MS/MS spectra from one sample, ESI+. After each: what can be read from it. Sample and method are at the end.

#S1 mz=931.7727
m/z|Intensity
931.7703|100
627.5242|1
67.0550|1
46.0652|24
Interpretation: No annotation.

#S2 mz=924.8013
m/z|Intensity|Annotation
924.7969|100|C59H106NO6+ (precursor)
907.7717|18|C59H103O6+ loss of NH3
889.7627|8|C59H101O5+ loss of H2O + NH3
651.5260|30|
627.5328|34|C41H71O4+
625.5132|23|
604.5251|8|
603.5329|10|C39H71O4+
601.5114|16|
577.5146|18|
576.4940|9|
575.5021|33|C37H67O4+
289.2529|8|C20H33O+
271.2399|15|
269.2233|14|
189.1652|10|
163.1486|9|C12H19+
95.0847|10|C7H11+
Interpretation: [M+NH4]+ of TG 56:6, C59H102O6 (rule-based lipid annotation).

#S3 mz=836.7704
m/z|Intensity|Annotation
836.7713|31|C52H102NO6+ (precursor)
591.5325|6|C38H71O4+
578.5202|6|
577.5183|55|C37H69O4+
564.5011|17|
563.5037|100|C36H67O4+
551.4982|26|
549.4893|11|
538.4855|9|
537.4856|59|C34H65O4+
121.0995|5|
85.1004|4|C6H13+
Interpretation: Lipid: TG 49:1 (C52H98O6, [M+NH4]+). Only the total of carbons and double bonds is known.

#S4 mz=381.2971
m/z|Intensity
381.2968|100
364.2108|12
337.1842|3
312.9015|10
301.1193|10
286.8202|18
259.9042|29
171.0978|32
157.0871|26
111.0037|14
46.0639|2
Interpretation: Not annotated.

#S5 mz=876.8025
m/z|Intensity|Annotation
876.8005|34|C55H106NO6+ (precursor)
604.5350|9|
603.5342|55|C39H71O4+
578.5209|15|
577.5185|100|C37H69O4+
Interpretation: triacylglycerol; TG 52:2; C55H102O6; [M+NH4]+.

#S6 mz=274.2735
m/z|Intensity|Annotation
274.2745|100|C16H36NO2+ (precursor)
256.2620|11|C16H34NO+ loss of H2O
248.8013|6|
198.8772|2|
197.8578|3|
172.8615|4|
170.8668|8|
169.8692|3|
168.9529|4|
168.8656|3|
166.8511|2|
165.8709|11|
115.9553|5|
106.0854|12|C4H12NO2+
88.0731|11|
70.0654|19|C4H8N+
57.0690|12|C4H9+
41.0386|10|C3H5+
Interpretation: Ion C16H36NO2+, likely [M+H]+ of C16H35NO2; structure open. (p = 0.90).
Possible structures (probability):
- Lauryldiethanolamine, CCCCCCCCCCCCN(CCO)CCO as [M+H]+ (0.33)
- Palmitic acid, CCCCCCCCCCCCCCCC(=O)O as [M+NH4]+ (0.06)
- something else (0.61)

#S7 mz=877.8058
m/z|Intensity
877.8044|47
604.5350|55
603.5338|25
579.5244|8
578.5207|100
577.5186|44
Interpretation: Unassigned.

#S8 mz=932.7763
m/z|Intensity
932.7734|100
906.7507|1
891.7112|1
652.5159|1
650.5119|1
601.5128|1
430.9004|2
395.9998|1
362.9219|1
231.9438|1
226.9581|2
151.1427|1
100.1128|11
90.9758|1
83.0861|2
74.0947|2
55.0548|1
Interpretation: Not annotated.

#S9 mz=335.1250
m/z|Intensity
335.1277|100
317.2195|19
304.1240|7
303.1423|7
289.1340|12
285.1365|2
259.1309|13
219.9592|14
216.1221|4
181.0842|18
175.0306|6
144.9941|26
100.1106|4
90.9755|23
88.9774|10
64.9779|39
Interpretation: Unassigned.

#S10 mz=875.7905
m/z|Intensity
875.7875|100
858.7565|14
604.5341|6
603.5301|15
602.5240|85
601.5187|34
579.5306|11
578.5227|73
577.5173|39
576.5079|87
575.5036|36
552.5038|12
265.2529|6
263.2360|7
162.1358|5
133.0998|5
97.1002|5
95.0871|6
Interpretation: Unassigned.

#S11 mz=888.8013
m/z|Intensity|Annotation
888.7993|100|C56H106NO6+ (precursor)
872.7715|13|C55H102NO6+ loss of CH4
752.7139|10|C47H94NO5+
615.5316|14|C40H71O4+
603.5414|17|
602.5220|20|
601.5202|62|C39H69O4+
592.5381|9|
591.5308|87|C38H71O4+
589.5157|95|C38H69O4+
587.5007|12|C38H67O4+
576.5029|9|
575.4927|22|
327.2857|11|
245.2226|19|
239.2326|9|
81.0678|12|
69.0715|11|
Interpretation: triacylglycerol; TG 53:3; C56H102O6; [M+NH4]+.

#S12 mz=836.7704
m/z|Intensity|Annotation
836.7710|52|C52H102NO6+ (precursor)
768.9539|6|
592.5405|6|
591.5320|11|C38H71O4+
577.5148|78|
565.5213|10|
564.5009|21|
564.3321|5|
563.4998|100|C36H67O4+
549.4808|12|
538.4866|19|
537.4861|87|C34H65O4+
284.9105|7|
253.2148|7|C16H29O2+
225.2187|6|
71.0846|7|C5H11+
43.0543|16|C3H7+
Interpretation: triacylglycerol; TG 49:1; C52H98O6; [M+NH4]+. Sum composition; the individual chains are not resolved.

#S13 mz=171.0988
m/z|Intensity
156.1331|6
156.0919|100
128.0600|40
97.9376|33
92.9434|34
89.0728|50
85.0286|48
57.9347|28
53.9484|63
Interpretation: Not annotated.

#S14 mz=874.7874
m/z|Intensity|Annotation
874.7842|36|C55H104NO6+ (precursor)
857.7520|4|
604.5379|8|
603.5334|47|C39H71O4+
576.5065|14|
575.5023|100|C37H67O4+
Interpretation: triacylglycerol; TG 52:3; C55H100O6; [M+NH4]+.

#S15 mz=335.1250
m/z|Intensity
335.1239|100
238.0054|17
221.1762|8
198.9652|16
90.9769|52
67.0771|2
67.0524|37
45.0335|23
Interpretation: Unknown.

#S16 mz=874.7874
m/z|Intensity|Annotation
874.7833|43|C55H104NO6+ (precursor)
857.7513|7|
604.5331|8|
603.5334|50|C39H71O4+
601.5118|8|
577.5196|14|C37H69O4+
576.5059|20|
575.5012|100|C37H67O4+
Interpretation: Lipid: TG 52:3 (C55H100O6, [M+NH4]+). Sum composition; the individual chains are not resolved.

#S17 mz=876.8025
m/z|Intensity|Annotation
876.7992|30|C55H106NO6+ (precursor)
808.5815|7|
604.5237|8|
603.5336|45|C39H71O4+
578.5159|18|
577.5193|100|C37H69O4+
95.0857|6|C7H11+
Interpretation: Level 3: TG 52:2 | C55H102O6 | [M+NH4]+.

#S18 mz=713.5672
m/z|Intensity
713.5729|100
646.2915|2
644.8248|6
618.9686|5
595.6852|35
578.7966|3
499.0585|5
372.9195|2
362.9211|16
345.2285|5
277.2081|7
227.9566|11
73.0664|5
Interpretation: Unknown.

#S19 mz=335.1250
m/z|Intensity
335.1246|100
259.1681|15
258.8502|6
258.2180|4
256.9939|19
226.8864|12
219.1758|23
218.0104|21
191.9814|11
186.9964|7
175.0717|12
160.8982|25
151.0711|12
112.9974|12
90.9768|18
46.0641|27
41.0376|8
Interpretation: Not annotated.

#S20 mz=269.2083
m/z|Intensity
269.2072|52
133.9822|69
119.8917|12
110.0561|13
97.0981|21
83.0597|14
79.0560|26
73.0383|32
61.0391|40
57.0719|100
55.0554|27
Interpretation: Unassigned.

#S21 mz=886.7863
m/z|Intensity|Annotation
886.7863|63|C56H104NO6+ (precursor)
870.7588|9|
869.7505|21|
752.7899|6|
602.5216|14|
601.5181|74|C39H69O4+
599.5065|26|
591.5191|6|
590.5192|21|
589.5184|100|C38H69O4+
588.5012|13|
587.5037|68|C38H67O4+
424.8958|7|
325.2648|10|
301.2533|5|
263.2334|6|
159.1111|11|
67.0527|8|
Interpretation: Level 3: TG 53:4 | C56H100O6 | [M+NH4]+.

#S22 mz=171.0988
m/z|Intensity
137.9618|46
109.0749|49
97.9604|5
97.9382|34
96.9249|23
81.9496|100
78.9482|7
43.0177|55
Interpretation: Unknown.

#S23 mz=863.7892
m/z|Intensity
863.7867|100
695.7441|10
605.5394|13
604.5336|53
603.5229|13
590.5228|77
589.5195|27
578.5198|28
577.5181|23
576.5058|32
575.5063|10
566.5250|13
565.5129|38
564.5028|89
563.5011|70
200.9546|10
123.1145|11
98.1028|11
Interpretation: No confident match or formula.

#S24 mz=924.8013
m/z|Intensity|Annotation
924.8015|100|C59H106NO6+ (precursor)
907.7648|23|
889.7667|11|
652.5344|7|
651.5319|25|C43H71O4+
627.5334|38|C41H71O4+
625.5150|9|C41H69O4+
577.5084|6|
575.4995|55|
559.4744|6|
319.2619|6|C21H35O2+
315.2646|18|
297.2596|7|
288.2312|7|C19H30NO+
205.1573|9|C14H21O+
151.1464|12|
133.1002|8|C10H13+
69.0457|9|
Interpretation: Level 3: TG 56:6 | C59H102O6 | [M+NH4]+.

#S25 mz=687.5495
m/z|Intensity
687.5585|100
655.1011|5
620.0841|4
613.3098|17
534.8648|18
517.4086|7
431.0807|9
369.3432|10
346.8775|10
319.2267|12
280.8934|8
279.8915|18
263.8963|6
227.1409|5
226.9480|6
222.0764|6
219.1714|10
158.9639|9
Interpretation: No annotation.

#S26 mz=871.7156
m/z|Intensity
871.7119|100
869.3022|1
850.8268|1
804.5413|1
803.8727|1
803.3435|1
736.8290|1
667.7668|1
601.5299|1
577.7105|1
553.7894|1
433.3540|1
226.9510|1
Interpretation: Unknown.

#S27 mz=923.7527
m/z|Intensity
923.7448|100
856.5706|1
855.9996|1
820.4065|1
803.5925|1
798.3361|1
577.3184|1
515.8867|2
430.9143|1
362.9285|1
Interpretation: No annotation.

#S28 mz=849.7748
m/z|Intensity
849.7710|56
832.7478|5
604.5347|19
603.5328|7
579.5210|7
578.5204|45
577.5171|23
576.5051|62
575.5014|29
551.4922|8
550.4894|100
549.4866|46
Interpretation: Not annotated.

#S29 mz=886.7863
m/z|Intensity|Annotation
886.7825|74|C56H104NO6+ (precursor)
870.7556|5|C55H100NO6+ loss of CH4
869.7621|9|
851.7451|5|C56H99O5+ loss of H2O + NH3
813.4200|6|
627.4915|5|
603.5289|8|
602.5241|6|
601.5170|100|C39H69O4+
599.5104|6|
591.5297|6|
590.5194|9|
589.5192|73|C38H69O4+
588.5021|14|
587.5019|70|C38H67O4+
477.8932|6|
362.9219|9|
109.0975|5|
Interpretation: [M+NH4]+ of TG 53:4, C56H100O6 (rule-based lipid annotation).

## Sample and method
Organism: Homo sapiens
Mass spectrometer: 6545 Q-TOF LC/MS
Project: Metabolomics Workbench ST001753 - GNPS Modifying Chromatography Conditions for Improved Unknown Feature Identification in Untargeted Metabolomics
